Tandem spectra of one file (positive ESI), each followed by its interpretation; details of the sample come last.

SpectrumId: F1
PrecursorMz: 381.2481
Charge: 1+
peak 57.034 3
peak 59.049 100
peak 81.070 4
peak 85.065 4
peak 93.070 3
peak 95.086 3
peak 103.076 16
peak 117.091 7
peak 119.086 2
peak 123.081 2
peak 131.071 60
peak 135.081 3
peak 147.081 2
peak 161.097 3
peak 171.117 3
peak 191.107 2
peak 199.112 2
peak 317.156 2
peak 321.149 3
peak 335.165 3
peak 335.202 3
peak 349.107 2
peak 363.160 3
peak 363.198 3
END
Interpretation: Ion C18H37O8+, likely [M+H]+ of C18H36O8; structure open. Class: Organooxygen compounds. It comes off at 16.1 min.
Possible structures for C18H36O8 [M+H]+ (probability): CC(O)COC(C)COC(C)COC(C)COC(C)COC(C)C(=O)O (in silico) 18%; CC(O)COC(C)COC(C)COC(C)C(=O)OC(C)COC(C)CO 5%; CC(O)COC(C)COC(C)COC(C)COC(C)COCCC(=O)O 3%; other 74%

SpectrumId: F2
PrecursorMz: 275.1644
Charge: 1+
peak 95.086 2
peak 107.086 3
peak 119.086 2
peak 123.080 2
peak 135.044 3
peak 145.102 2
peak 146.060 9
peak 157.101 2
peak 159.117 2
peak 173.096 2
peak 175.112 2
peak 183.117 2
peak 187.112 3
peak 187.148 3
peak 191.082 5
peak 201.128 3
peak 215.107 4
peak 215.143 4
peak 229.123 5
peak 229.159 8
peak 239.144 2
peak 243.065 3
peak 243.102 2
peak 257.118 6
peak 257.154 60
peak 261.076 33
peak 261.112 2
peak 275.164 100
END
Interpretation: Ion formula C17H23O3+; adduct and structure open. It comes off at 16.1 min.

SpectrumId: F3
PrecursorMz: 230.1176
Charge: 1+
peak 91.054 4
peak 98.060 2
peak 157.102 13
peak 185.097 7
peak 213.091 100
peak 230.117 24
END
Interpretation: Ion formula C14H16NO2+; adduct and structure open. It comes off at 16.0 min.

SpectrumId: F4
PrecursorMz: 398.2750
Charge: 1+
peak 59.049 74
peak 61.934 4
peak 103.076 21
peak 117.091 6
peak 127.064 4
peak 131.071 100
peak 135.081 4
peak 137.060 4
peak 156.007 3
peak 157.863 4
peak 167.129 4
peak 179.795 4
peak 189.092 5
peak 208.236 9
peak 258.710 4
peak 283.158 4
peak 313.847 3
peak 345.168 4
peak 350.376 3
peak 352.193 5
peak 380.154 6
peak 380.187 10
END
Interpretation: Ion C18H40NO8+, likely [M+NH4]+ of C18H36O8; structure open. Class: Organooxygen compounds. It comes off at 16.1 min.
Possible structures for C18H36O8 [M+NH4]+ (probability): CC(O)COC(C)COC(C)COC(C)COC(C)COC(C)C(=O)O (in silico) 20%; CC(O)COC(C)COC(C)COC(C)C(=O)OC(C)COC(C)CO 3%; other 77%

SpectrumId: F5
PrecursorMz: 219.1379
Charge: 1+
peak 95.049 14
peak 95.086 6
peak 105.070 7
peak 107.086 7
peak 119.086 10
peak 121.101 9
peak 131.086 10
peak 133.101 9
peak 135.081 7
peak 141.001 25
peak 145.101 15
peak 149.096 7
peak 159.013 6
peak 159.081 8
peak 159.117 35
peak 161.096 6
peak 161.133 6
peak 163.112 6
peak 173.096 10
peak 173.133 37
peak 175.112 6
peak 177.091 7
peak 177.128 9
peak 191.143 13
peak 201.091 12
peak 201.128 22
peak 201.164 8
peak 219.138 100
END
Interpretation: Ion formula C14H19O2+; adduct and structure open. It comes off at 16.0 min.

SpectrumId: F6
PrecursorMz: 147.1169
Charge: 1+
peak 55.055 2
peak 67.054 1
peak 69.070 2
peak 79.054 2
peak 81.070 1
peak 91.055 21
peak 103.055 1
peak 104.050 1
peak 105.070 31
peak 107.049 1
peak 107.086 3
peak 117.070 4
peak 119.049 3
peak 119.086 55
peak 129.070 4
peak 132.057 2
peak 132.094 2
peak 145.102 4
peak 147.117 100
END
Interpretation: Ion formula C11H15+; adduct and structure open. It comes off at 16.0 min.

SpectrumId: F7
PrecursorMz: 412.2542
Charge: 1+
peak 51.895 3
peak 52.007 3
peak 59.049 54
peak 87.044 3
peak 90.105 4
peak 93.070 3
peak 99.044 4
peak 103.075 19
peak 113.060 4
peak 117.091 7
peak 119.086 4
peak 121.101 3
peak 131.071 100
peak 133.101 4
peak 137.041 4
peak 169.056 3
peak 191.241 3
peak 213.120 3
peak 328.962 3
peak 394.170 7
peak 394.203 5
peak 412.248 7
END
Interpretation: Ion C18H38NO9+, likely [M+NH4]+ of C18H34O9; structure open. It comes off at 16.1 min.

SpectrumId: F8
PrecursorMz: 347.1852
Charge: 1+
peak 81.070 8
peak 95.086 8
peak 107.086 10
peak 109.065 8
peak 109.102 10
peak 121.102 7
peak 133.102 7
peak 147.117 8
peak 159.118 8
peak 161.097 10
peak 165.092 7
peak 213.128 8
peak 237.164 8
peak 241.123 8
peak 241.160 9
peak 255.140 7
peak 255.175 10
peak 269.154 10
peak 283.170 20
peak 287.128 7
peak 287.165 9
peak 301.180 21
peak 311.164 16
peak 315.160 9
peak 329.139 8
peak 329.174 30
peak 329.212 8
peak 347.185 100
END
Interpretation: Ion formula C20H27O5+; adduct and structure open. It comes off at 16.0 min.

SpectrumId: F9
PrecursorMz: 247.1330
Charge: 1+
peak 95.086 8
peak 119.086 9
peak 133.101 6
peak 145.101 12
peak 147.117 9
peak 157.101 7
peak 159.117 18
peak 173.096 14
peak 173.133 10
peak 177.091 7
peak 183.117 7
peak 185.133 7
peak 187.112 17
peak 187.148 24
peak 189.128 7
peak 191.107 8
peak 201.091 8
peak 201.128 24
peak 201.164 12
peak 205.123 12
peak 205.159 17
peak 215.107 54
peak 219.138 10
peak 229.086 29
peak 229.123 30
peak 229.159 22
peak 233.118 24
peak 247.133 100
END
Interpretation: Ion formula C15H19O3+; adduct and structure open. It comes off at 16.1 min.

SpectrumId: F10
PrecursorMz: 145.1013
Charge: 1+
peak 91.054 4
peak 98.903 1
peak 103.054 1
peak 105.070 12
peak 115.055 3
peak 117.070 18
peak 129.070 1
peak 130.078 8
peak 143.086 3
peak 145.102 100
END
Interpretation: Ion formula C11H13+; adduct and structure open. It comes off at 16.0 min.

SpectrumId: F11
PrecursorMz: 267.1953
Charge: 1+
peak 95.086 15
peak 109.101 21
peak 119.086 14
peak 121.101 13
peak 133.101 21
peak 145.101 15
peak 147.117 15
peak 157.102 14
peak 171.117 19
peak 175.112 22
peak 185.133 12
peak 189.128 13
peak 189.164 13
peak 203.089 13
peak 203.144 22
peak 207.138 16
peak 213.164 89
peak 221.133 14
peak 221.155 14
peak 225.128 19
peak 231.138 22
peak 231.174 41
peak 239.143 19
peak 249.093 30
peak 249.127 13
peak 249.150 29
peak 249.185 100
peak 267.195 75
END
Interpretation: Ion formula C16H27O3+; adduct and structure open. It comes off at 16.1 min.

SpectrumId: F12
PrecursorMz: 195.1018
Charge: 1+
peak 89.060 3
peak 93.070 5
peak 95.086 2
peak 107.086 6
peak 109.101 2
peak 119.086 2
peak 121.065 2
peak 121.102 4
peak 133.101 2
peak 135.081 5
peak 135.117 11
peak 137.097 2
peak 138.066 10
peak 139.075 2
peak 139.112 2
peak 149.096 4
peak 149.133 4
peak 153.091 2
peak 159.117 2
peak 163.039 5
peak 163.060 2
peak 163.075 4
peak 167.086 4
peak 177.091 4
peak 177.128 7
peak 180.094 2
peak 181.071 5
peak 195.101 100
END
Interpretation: Ion formula C11H15O3+; adduct and structure open. It comes off at 16.1 min.

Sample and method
Acquired on: Q Exactive HF
Preparation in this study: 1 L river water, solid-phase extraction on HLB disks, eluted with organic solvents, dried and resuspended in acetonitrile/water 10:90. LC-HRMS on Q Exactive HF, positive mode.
Method: LC-HRMS Q Exactive HF, positive mode
Extract: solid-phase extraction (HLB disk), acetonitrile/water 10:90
Material: river surface water
Setting: river, Luxembourg monitoring
Title: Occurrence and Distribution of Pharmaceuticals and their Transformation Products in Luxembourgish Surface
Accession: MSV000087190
